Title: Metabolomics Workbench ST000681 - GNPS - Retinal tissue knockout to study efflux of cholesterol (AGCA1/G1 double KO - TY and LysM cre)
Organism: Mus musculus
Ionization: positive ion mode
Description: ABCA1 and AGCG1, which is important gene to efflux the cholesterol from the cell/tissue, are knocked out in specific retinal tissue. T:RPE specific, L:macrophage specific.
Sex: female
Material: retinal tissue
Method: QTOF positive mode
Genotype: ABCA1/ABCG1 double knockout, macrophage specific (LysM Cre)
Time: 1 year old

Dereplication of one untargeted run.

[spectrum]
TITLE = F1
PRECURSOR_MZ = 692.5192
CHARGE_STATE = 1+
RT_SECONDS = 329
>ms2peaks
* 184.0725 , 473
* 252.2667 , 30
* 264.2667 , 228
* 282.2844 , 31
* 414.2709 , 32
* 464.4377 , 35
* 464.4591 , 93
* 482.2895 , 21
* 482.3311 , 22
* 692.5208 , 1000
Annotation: [M+H]+ of PC 29:0, C37H74NO8P (rule-based lipid annotation). Sum composition; the individual chains are not resolved.

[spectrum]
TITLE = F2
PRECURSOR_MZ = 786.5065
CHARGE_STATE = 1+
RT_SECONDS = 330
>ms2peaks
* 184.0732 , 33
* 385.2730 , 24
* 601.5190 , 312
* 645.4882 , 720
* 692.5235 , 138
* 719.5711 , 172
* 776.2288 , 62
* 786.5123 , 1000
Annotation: Assigned ions: 692.5235 C44H70NO5+, 601.5190 C39H69O4+. Fragments are those of a phosphatidylethanolamine. Mass fits PE 40:9, C45H72NO8P, as [M+H]+.

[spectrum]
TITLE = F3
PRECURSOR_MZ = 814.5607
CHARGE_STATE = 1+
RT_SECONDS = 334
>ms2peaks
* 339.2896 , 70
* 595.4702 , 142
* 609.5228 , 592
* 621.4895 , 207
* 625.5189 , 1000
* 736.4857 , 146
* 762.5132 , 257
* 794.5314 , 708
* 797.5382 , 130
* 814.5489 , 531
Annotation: Composition C44H81NO10P+; not identified further. Class: Glycerophospholipids.

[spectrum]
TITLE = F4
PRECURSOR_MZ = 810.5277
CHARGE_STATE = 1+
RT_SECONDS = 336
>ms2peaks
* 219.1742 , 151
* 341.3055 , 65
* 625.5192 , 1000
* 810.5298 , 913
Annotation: Fragments are those of a phosphatidylserine. Mass fits PS 38:5, C44H76NO10P, as [M+H]+. Sum composition; the individual chains are not resolved.

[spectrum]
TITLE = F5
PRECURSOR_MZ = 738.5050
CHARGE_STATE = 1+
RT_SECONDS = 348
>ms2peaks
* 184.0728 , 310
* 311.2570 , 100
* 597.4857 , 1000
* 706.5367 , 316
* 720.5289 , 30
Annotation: Fragments: 311.2570 C19H35O3+, 184.0728 C5H15NO4P+. Composition C41H73NO8P+; not identified further.

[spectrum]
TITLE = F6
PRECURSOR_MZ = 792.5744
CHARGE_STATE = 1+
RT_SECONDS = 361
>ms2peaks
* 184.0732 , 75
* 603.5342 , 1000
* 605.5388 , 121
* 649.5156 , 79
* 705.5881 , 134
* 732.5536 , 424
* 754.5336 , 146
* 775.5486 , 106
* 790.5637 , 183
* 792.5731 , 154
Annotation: Composition C42H83NO10P+; not identified further.

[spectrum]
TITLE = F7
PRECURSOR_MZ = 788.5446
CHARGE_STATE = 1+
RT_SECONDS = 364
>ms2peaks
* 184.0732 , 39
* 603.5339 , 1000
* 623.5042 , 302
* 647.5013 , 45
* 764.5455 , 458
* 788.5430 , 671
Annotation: Main product ions: 647.5013 C36H72O7P+, 603.5339 C39H71O4+. [M+H]+ of PS 36:2, C42H78NO10P (rule-based lipid annotation).

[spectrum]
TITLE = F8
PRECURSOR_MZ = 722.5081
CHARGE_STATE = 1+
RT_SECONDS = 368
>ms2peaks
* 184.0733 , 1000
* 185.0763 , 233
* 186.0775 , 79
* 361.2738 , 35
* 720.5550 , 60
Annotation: Composition C41H73NO7P+; not identified further.

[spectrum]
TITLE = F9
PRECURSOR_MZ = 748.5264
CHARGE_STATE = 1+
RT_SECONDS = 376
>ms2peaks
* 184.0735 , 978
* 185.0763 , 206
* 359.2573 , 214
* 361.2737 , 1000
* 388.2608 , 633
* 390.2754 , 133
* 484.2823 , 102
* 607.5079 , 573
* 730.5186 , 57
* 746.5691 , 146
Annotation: Main product ions: 390.2754 C20H41NO4P+, 361.2737 C23H37O3+, 359.2573 C23H35O3+, 184.0735 C5H15NO4P+. Composition C43H75NO7P+; not identified further. Class: Glycerophospholipids.

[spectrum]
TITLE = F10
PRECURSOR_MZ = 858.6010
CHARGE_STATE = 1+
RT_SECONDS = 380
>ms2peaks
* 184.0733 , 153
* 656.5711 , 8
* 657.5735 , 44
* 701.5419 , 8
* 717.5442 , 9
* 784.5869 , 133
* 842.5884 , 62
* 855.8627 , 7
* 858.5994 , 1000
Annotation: [M+H]+ of PC 42:8, C50H84NO8P (rule-based lipid annotation). Only the total of carbons and double bonds is known.

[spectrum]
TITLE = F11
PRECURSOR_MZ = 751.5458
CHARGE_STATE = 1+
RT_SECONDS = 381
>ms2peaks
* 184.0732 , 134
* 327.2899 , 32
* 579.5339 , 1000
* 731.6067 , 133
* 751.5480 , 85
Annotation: C40H80O10P+; most likely C40H79O10P as [M+H]+. No structure assigned.

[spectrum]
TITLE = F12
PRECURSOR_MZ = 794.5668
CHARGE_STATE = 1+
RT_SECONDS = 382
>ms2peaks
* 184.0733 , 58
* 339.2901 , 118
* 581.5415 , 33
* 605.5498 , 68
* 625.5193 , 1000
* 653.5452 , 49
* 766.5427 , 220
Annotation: Composition C45H81NO8P+; not identified further.
